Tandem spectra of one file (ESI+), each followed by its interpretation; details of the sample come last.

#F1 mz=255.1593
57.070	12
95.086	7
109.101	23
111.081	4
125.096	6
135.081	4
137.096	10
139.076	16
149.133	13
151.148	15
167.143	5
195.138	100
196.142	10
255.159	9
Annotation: Composition C14H23O4+; not identified further. (p = 0.99). RT 4.2 min.
Peaks: 57.070 C4H9+ (loss of C10H14O4) | 95.086 C7H11+ (loss of C7H12O4) | 109.101 C8H13+ (loss of C6H10O4) | 111.081 C7H11O+ (loss of C7H12O3) | 125.096 C8H13O+ (loss of C6H10O3) | 135.081 C9H11O+ (loss of C5H12O3) | 137.096 C9H13O+ (loss of C5H10O3) | 139.076 C8H11O2+ (loss of C6H12O2) | 149.133 C11H17+ (loss of C3H6O4) | 151.148 C11H19+ (loss of C3H4O4) | 167.143 C11H19O+ (loss of C3H4O3) | 195.138 C12H19O2+ (loss of C2H4O2) | 255.159 precursor

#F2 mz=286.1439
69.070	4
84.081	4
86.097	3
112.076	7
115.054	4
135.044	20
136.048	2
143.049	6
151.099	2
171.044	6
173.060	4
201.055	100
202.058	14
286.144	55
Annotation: [M+H]+ of Piperine (C17H19NO3); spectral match. O=C(C=CC=Cc1ccc2c(c1)OCO2)N1CCCCC1. Belongs to Alkaloids and derivatives. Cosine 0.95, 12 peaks. RT 4.6 min.
Peaks: 69.070 C5H9+ | 84.081 C5H10N+ tetrahydropyridinium (piperidine type) | 86.097 C5H12N+ from *N1CCCCC1 | 112.076 C6H10NO+ from *C(=O)N1CCCCC1 | 115.054 C9H7+ (loss of C8H13NO3) | 135.044 C8H7O2+ (loss of C9H13NO) | 143.049 C10H7O+ (loss of C7H13NO2) | 171.044 C11H7O2+ (loss of C6H13NO) | 173.060 C11H9O2+ from *C=CC=Cc1ccc2c(c1)OCO2 | 201.055 C12H9O3+ from *C(=O)C=CC=Cc1ccc2c(c1)OCO2 | 286.144 precursor

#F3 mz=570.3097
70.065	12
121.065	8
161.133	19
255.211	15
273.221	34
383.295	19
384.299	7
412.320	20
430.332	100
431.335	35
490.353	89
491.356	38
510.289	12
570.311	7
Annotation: Ion C29H48NO8S+, likely [M+H]+ of C29H47NO8S; structure open. Class: Steroids and steroid derivatives. (p = 0.94). RT 3.9 min.
Peaks: 70.065 C4H8N+ | 121.065 C8H9O+ | 161.133 C12H17+ | 255.211 C19H27+ | 273.221 C19H29O+ | 383.295 C26H39O2+ (loss of C3H9NO6S) | 412.320 C27H42NO2+ (loss of C2H6O6S) | 430.332 C27H44NO3+ (loss of C2H4O5S) | 490.353 C29H48NO5+ (loss of SO3) | 510.289 C27H44NO6S+ (loss of C2H4O2) | 570.311 precursor

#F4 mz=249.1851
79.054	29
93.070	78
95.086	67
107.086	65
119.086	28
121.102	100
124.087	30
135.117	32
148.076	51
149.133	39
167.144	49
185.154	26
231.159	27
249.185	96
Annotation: Composition C16H25O2+; not identified further. (p = 1.00). RT 3.9 min.
Peaks: 79.054 C6H7+ (loss of C10H18O2) | 93.070 C7H9+ (loss of C9H16O2) | 95.086 C7H11+ (loss of C9H14O2) | 107.086 C8H11+ (loss of C8H14O2) | 119.086 C9H11+ (loss of C7H14O2) | 121.102 C9H13+ (loss of C7H12O2) | 135.117 C10H15+ (loss of C6H10O2) | 149.133 C11H17+ (loss of C5H8O2) | 167.144 C11H19O+ (loss of C5H6O) | 185.154 C11H21O2+ (loss of C5H4) | 249.185 precursor

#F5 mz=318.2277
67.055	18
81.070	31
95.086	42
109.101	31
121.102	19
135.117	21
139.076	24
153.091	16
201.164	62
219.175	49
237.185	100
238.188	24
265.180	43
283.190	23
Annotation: Ion C16H32NO5+, likely [M+NH4]+ of C16H28O5; structure open. (p = 0.99). RT 4.0 min.
Peaks: 67.055 C5H7+ | 81.070 C6H9+ | 95.086 C7H11+ | 109.101 C8H13+ | 121.102 C9H13+ (loss of C7H19NO5) | 135.117 C10H15+ (loss of C6H17NO5) | 139.076 C8H11O2+ (loss of C8H21NO3) | 153.091 C9H13O2+ (loss of C7H19NO3) | 201.164 C15H21+ (loss of CH11NO5) | 219.175 C15H23O+ (loss of CH9NO4) | 237.185 C15H25O2+ (loss of CH7NO3) | 265.180 C16H25O3+ (loss of 2 H2O + NH3) | 283.190 C16H27O4+ (loss of H2O + NH3)

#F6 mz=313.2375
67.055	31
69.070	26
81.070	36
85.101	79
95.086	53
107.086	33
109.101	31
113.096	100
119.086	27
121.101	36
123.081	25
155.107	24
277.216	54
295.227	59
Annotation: Composition C18H33O4+; not identified further. (p = 0.99). RT 4.1 min.
Peaks: 67.055 C5H7+ | 69.070 C5H9+ | 81.070 C6H9+ | 85.101 C6H13+ | 95.086 C7H11+ | 107.086 C8H11+ | 109.101 C8H13+ | 113.096 C7H13O+ | 119.086 C9H11+ (loss of C9H22O4) | 121.101 C9H13+ (loss of C9H20O4) | 123.081 C8H11O+ (loss of C10H22O3) | 155.107 C9H15O2+ (loss of C9H18O2) | 277.216 C18H29O2+ (loss of 2 H2O) | 295.227 C18H31O3+ (loss of H2O)

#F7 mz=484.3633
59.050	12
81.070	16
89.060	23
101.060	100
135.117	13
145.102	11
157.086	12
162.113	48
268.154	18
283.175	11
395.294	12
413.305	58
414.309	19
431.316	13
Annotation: Composition C27H50NO6+; not identified further. Class: Steroids and steroid derivatives. (p = 0.92). RT 4.4 min.
Peaks: 59.050 C3H7O+ | 81.070 C6H9+ | 101.060 C5H9O2+ | 135.117 C10H15+ | 145.102 C11H13+ | 157.086 C8H13O3+ | 162.113 C7H16NO3+ | 268.154 C14H22NO4+ | 395.294 C27H39O2+ (loss of H11NO4) | 413.305 C27H41O3+ (loss of H9NO3) | 431.316 C27H43O4+ (loss of 2 H2O + NH3)

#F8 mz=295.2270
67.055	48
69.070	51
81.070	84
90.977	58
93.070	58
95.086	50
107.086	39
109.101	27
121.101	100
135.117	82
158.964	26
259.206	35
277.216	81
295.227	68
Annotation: Composition C18H31O3+; not identified further. (p = 1.00). RT 3.7 min.
Peaks: 67.055 C5H7+ | 69.070 C5H9+ | 81.070 C6H9+ | 93.070 C7H9+ | 95.086 C7H11+ | 107.086 C8H11+ (loss of C10H20O3) | 109.101 C8H13+ (loss of C10H18O3) | 121.101 C9H13+ (loss of C9H18O3) | 135.117 C10H15+ (loss of C8H16O3) | 259.206 C18H27O+ (loss of 2 H2O) | 277.216 C18H29O2+ (loss of H2O) | 295.227 precursor

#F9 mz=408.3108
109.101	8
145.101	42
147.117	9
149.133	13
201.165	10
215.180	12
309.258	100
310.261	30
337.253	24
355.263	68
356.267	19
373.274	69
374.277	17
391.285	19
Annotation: Formula C24H38O4, ion [M+NH4]+. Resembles 12-Ketolithocholic acid (CC(CCC(=O)O)C1CCC2C3CCC4CC(O)CCC4(C)C3CC(=O)C12C) but not peak for peak; possibly an isomer. Compound class: Steroids and steroid derivatives. RT 4.6 min.
Peaks: 109.101 C8H13+ | 145.101 C11H13+ | 147.117 C11H15+ | 149.133 C11H17+ | 201.165 C15H21+ | 215.180 C16H23+ (loss of C8H19NO4) | 309.258 C23H33+ (loss of CH9NO4) | 337.253 C24H33O+ (loss of H9NO3) | 355.263 C24H35O2+ (loss of 2 H2O + NH3) | 373.274 C24H37O3+ (loss of H2O + NH3) | 391.285 C24H39O4+ (loss of NH3)

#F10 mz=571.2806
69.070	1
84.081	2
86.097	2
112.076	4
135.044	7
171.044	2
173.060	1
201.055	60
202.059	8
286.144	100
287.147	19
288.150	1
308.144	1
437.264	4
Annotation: Composition C34H39N2O6+; not identified further. Class: Benzodioxoles. (p = 1.00). RT 4.6 min.
Peaks: 135.044 C8H7O2+ | 201.055 C12H9O3+ | 286.144 C17H20NO3+

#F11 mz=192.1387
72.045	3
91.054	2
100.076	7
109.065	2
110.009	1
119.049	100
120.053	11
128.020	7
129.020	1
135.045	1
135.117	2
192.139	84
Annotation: Composition C12H18NO+; not identified further. Class: Benzene and substituted derivatives. (p = 1.00). RT 4.0 min.
Peaks: 100.076 C5H10NO+ (loss of C7H8) | 119.049 C8H7O+ (loss of C4H11N) | 192.139 precursor

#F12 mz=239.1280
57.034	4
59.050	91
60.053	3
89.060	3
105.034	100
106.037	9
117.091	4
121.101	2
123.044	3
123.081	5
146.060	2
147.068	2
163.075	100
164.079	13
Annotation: Ion C13H19O4+, likely [M+H]+ of C13H18O4; structure open. (p = 0.97). RT 3.9 min.
Chance of each structure for C13H18O4 [M+H]+: 0.14 2-[2-(2-methoxyethoxy)ethoxy]-1-phenylethanone, COCCOCCOCC(=O)c1ccccc1 | 0.09 1-(2-hydroxypropoxy)propan-2-yl benzoate, CC(O)COCC(C)OC(=O)c1ccccc1 | 0.77 other
Peaks: 59.050 C3H7O+ (loss of C10H12O3) | 105.034 C7H5O+ (loss of C6H14O3) | 123.081 C8H11O+ (loss of C5H8O3) | 163.075 C10H11O2+ (loss of C3H8O2)

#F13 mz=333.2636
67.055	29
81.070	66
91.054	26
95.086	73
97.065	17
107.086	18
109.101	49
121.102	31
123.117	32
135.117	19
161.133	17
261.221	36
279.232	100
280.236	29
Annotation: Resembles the [M+H]+ spectrum of 13,14-dihydro Prostaglandin F1-alpha (CCCCCC(O)CCC1C(O)CC(O)C1CCCCCCC(=O)O, m/z 359.2792); the precursor differs by -C2H2. That gives C18H36O5 ([M+H]+). Treat the relationship as a lead only. RT 3.8 min.
Peaks: 67.055 C5H7+ | 81.070 C6H9+ | 91.054 C7H7+ | 95.086 C7H11+ | 107.086 C8H11+ | 109.101 C8H13+ | 121.102 C9H13+ | 123.117 C9H15+ | 135.117 C10H15+ (loss of C8H22O5) | 161.133 C12H17+ (loss of C6H20O5) | 261.221 C18H29O+ (loss of H8O4) | 279.232 C18H31O2+ (loss of 3 H2O)

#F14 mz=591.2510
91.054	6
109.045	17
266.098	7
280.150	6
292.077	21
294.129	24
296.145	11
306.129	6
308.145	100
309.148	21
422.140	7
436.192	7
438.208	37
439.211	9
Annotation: Ion C33H36FN2O7+, likely [M+H]+ of C33H35FN2O7; structure open. (p = 0.96). RT 4.3 min.
Peaks: 91.054 C7H7+ | 109.045 C7H6F+ | 280.150 C19H19FN+ | 422.140 C24H21FNO5+ (loss of C9H15NO2)

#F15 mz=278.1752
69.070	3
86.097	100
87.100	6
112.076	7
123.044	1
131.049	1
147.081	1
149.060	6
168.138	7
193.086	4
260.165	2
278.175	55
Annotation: Composition C16H24NO3+; not identified further. Class: Piperidines. (p = 1.00). RT 3.6 min.
Peaks: 86.097 C5H12N+ (loss of C11H12O3) | 112.076 C6H10NO+ (loss of C10H14O2) | 149.060 C9H9O2+ (loss of C7H15NO) | 168.138 C10H18NO+ (loss of C6H6O2) | 278.175 precursor

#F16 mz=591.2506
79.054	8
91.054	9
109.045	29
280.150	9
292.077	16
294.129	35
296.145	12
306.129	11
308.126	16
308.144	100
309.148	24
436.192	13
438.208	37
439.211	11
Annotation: Ion C33H36FN2O7+, likely [M+H]+ of C33H35FN2O7; structure open. (p = 0.96). RT 4.6 min.
Peaks: 79.054 C6H7+ | 91.054 C7H7+ | 109.045 C7H6F+ | 280.150 C19H19FN+ | 296.145 C19H19FNO+ | 308.126 C16H20O6+•

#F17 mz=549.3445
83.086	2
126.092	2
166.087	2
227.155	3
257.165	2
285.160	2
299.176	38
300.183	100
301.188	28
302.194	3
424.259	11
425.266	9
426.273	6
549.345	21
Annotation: Not annotated. RT 3.7 min.

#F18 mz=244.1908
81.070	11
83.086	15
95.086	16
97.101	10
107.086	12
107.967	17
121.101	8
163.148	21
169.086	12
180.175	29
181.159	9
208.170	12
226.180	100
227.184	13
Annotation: Ion C13H26NO3+, likely [M+H]+ of C13H25NO3; structure open. Class: Fatty Acyls. (p = 0.94). RT 4.4 min.
Chance of each structure for C13H25NO3 [M+H]+: 0.21 13-amino-13-oxotridecanoic acid, NC(=O)CCCCCCCCCCCC(=O)O (in silico) | 0.79 other
Peaks: 81.070 C6H9+ (loss of C7H17NO3) | 83.086 C6H11+ (loss of C7H15NO3) | 95.086 C7H11+ (loss of C6H15NO3) | 97.101 C7H13+ (loss of C6H13NO3) | 107.086 C8H11+ (loss of C5H15NO3) | 121.101 C9H13+ (loss of C4H13NO3) | 163.148 C12H19+ (loss of CH7NO3) | 180.175 C12H22N+ (loss of CH2O2 + H2O) | 181.159 C12H21O+ (loss of CH5NO2) | 208.170 C13H22NO+ (loss of 2 H2O) | 226.180 C13H24NO2+ (loss of H2O)

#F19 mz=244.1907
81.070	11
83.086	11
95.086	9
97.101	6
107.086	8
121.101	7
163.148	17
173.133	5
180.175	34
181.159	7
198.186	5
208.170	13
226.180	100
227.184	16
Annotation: Ion C13H26NO3+, likely [M+H]+ of C13H25NO3; structure open. Class: Fatty Acyls. (p = 0.98). RT 3.8 min.
Chance of each structure for C13H25NO3 [M+H]+: 0.21 13-amino-13-oxotridecanoic acid, NC(=O)CCCCCCCCCCCC(=O)O (in silico) | 0.79 other
Peaks: 81.070 C6H9+ (loss of C7H17NO3) | 83.086 C6H11+ (loss of C7H15NO3) | 95.086 C7H11+ (loss of C6H15NO3) | 97.101 C7H13+ (loss of C6H13NO3) | 107.086 C8H11+ (loss of C5H15NO3) | 121.101 C9H13+ (loss of C4H13NO3) | 163.148 C12H19+ (loss of CH7NO3) | 173.133 C13H17+ (loss of H9NO3) | 180.175 C12H22N+ (loss of CH2O2 + H2O) | 181.159 C12H21O+ (loss of CH5NO2) | 198.186 C12H24NO+ (loss of CH2O2) | 208.170 C13H22NO+ (loss of 2 H2O) | 226.180 C13H24NO2+ (loss of H2O)

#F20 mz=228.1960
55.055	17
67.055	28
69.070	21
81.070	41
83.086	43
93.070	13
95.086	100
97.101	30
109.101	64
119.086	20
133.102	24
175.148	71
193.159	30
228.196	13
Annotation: Composition C13H26NO2+; not identified further. Class: Fatty Acyls. (p = 1.00). RT 4.2 min.
Peaks: 55.055 C4H7+ (loss of C9H19NO2) | 67.055 C5H7+ (loss of C8H19NO2) | 69.070 C5H9+ (loss of C8H17NO2) | 81.070 C6H9+ (loss of C7H17NO2) | 83.086 C6H11+ (loss of C7H15NO2) | 93.070 C7H9+ (loss of C6H17NO2) | 95.086 C7H11+ (loss of C6H15NO2) | 97.101 C7H13+ (loss of C6H13NO2) | 109.101 C8H13+ (loss of C5H13NO2) | 119.086 C9H11+ (loss of C4H15NO2) | 133.102 C10H13+ (loss of C3H13NO2) | 175.148 C13H19+ (loss of 2 H2O + NH3) | 193.159 C13H21O+ (loss of H2O + NH3) | 228.196 precursor

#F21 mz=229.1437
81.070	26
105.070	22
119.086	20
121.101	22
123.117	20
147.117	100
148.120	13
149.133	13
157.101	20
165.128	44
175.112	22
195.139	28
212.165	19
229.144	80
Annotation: [M+H]+ of C12H20O4. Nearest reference: FA 12:2;O2; the fit is partial. The places of the oxygens and of any double bond are not determined. Compound class: fatty acid. RT 3.6 min.
Peaks: 81.070 C6H9+ (loss of C6H12O4) | 105.070 C8H9+ (loss of C4H12O4) | 119.086 C9H11+ (loss of C3H10O4) | 121.101 C9H13+ (loss of C3H8O4) | 123.117 C9H15+ (loss of C3H6O4) | 147.117 C11H15+ (loss of CH6O4) | 157.101 C12H13+ (loss of H8O4) | 165.128 C11H17O+ (loss of CH2O2 + H2O) | 175.112 C12H15O+ (loss of 3 H2O) | 229.144 precursor

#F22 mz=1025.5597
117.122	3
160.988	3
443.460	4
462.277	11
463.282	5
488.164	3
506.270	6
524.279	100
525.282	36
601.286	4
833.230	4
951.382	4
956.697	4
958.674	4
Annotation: Not annotated. RT 3.8 min.

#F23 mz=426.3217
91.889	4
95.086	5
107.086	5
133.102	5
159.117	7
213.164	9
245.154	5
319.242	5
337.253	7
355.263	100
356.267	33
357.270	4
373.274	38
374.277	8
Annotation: C24H40O5, seen as [M+NH4]+. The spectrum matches cholic acid, C1CC2(C)C(CC1O)CC(O)C1C2CC(O)C2(C)C(C(C)CCC(=O)O)CCC12 (MSI level 2). Compound class: Steroids and steroid derivatives. RT 4.3 min.
Peaks: 95.086 C7H11+ | 107.086 C8H11+ | 133.102 C10H13+ | 159.117 C12H15+ | 213.164 C16H21+ | 337.253 C24H33O+ (loss of H11NO4) | 355.263 C24H35O2+ (loss of H9NO3) | 373.274 C24H37O3+ (loss of 2 H2O + NH3)

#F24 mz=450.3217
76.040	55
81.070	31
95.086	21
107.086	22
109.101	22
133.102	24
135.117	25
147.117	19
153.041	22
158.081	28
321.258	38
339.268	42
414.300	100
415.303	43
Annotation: Glycoursodeoxycholic acid, CC(CCC(=O)NCC(=O)O)C1CCC2C3C(O)CC4CC(O)CCC4(C)C3CCC12C or a close isomer (C26H43NO5, [M+H]+). Class: Steroids and steroid derivatives. (p = 0.97). RT 4.4 min.
Chance of each structure for C26H43NO5 [M+H]+: 0.39 Glycoursodeoxycholic acid, CC(CCC(=O)NCC(=O)O)C1CCC2C3C(O)CC4CC(O)CCC4(C)C3CCC12C | 0.06 glycodeoxycholic acid, CC(CCC(=O)NCC(=O)O)C1CCC2C3CCC4CC(O)CCC4(C)C3CC(O)C12C | 0.05 Glycohyodeoxycholic acid, CC(CCC(=O)NCC(=O)O)C1CCC2C3CC(O)C4CC(O)CCC4(C)C3CCC12C | 0.50 other
Peaks: 76.040 C2H6NO2+ | 81.070 C6H9+ | 95.086 C7H11+ | 107.086 C8H11+ | 109.101 C8H13+ | 133.102 C10H13+ | 135.117 C10H15+ | 147.117 C11H15+ | 158.081 C7H12NO3+ | 321.258 C24H33+ (loss of C2H11NO5) | 339.268 C24H35O+ (loss of C2H9NO4) | 414.300 C26H40NO3+ (loss of 2 H2O)

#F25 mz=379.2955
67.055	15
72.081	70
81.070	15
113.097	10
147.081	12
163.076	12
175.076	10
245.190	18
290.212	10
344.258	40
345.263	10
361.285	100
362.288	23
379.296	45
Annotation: Ion C22H39N2O3+, likely [M+H]+ of C22H38N2O3; structure open. (p = 0.87). RT 3.9 min.
Peaks: 67.055 C5H7+ | 72.081 C4H10N+ | 81.070 C6H9+ | 113.097 C7H13O+ | 147.081 C10H11O+ | 163.076 C10H11O2+ | 175.076 C11H11O2+ | 245.190 C17H25O+ (loss of C5H14N2O2) | 290.212 C18H28NO2+ (loss of C4H11NO) | 344.258 C22H34NO2+ (loss of H2O + NH3) | 361.285 C22H37N2O2+ (loss of H2O) | 379.296 precursor

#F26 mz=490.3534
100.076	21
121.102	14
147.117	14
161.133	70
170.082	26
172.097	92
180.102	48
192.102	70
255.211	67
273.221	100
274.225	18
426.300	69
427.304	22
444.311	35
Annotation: Composition C29H48NO5+; not identified further. Class: Steroids and steroid derivatives. (p = 0.95). RT 4.3 min.
Peaks: 100.076 C5H10NO+ | 121.102 C9H13+ | 147.117 C11H15+ | 161.133 C12H17+ | 170.082 C8H12NO3+ | 172.097 C8H14NO3+ | 180.102 C10H14NO2+ | 192.102 C11H14NO2+ | 255.211 C19H27+ | 273.221 C19H29O+ | 426.300 C27H40NO3+ (loss of C2H8O2) | 444.311 C27H42NO4+ (loss of C2H6O)

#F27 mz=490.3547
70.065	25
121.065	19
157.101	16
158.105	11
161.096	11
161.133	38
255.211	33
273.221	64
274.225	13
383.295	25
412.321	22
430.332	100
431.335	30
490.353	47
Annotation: Ion C29H48NO5+, likely [M+H]+ of C29H47NO5; structure open. Class: Steroids and steroid derivatives. (p = 0.91). RT 3.7 min.
Chance of each structure for C29H47NO5 [M+H]+: 0.15 CC(=O)OC1CC(CO)CNC12OC1CC3C4CCC5CC(O)CCC5(C)C4CCC3(C)C1C2C (in silico) | 0.03 CC(=O)OC1CCC2(C)C(CCC3C2CCC2(C)C3CC3OC4(NCC(CO)CC4O)C(C)C32)C1 (in silico) | 0.82 other
Peaks: 70.065 C4H8N+ | 121.065 C8H9O+ | 157.101 C12H13+ | 161.096 C11H13O+ | 161.133 C12H17+ | 255.211 C19H27+ | 273.221 C19H29O+ | 383.295 C26H39O2+ (loss of C3H9NO3) | 412.321 C27H42NO2+ (loss of C2H6O3) | 430.332 C27H44NO3+ (loss of C2H4O2) | 490.353 precursor

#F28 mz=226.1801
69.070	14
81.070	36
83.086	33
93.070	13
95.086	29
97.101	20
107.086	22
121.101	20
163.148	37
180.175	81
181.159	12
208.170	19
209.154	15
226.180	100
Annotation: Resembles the [M+H-H2O]+ spectrum of FA 13:1;O2 (m/z 227.1642); the precursor differs by +HN -O. Ion formula C13H24NO2+. Suggests O replaced by NH (such as acid to amide). The link is tentative. RT 3.8 min.
Peaks: 69.070 C5H9+ (loss of C8H15NO2) | 81.070 C6H9+ (loss of C7H15NO2) | 83.086 C6H11+ (loss of C7H13NO2) | 93.070 C7H9+ (loss of C6H15NO2) | 95.086 C7H11+ (loss of C6H13NO2) | 97.101 C7H13+ (loss of C6H11NO2) | 107.086 C8H11+ (loss of C5H13NO2) | 121.101 C9H13+ (loss of C4H11NO2) | 163.148 C12H19+ (loss of CH5NO2) | 180.175 C12H22N+ (loss of CH2O2) | 181.159 C12H21O+ (loss of CH3NO) | 226.180 precursor

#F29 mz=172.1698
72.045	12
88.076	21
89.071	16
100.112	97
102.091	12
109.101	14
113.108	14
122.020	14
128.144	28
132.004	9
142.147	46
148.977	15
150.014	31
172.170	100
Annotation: Ion C10H22NO+, likely [M+H]+ of C10H21NO; structure open. (p = 0.94). RT 4.5 min.
Chance of each structure for C10H21NO [M+H]+: 0.08 N,N-Dimethyloctanamide, CCCCCCCC(=O)N(C)C | 0.05 N-pentylpentanamide, CCCCCNC(=O)CCCC | 0.05 Decanamide, CCCCCCCCCC(N)=O | 0.82 other
Peaks: 72.045 C3H6NO+ (loss of C7H16) | 88.076 C4H10NO+ (loss of C6H12) | 100.112 C6H14N+ (loss of C4H8O) | 102.091 C5H12NO+ (loss of C5H10) | 109.101 C8H13+ (loss of C2H9NO) | 128.144 C8H18N+ (loss of C2H4O) | 172.170 precursor

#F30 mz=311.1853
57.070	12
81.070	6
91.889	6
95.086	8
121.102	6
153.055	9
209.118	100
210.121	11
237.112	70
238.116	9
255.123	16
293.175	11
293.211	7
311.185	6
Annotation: Tentative composition C17H27O5+. (p = 0.83). RT 4.5 min.
Peaks: 57.070 C4H9+ | 81.070 C6H9+ | 95.086 C7H11+ | 121.102 C9H13+ (loss of C8H14O5) | 153.055 C8H9O3+ (loss of C9H18O2) | 209.118 C12H17O3+ (loss of C5H10O2) | 237.112 C13H17O4+ (loss of C4H10O) | 255.123 C13H19O5+ (loss of C4H8) | 293.175 C17H25O4+ (loss of H2O) | 311.185 precursor
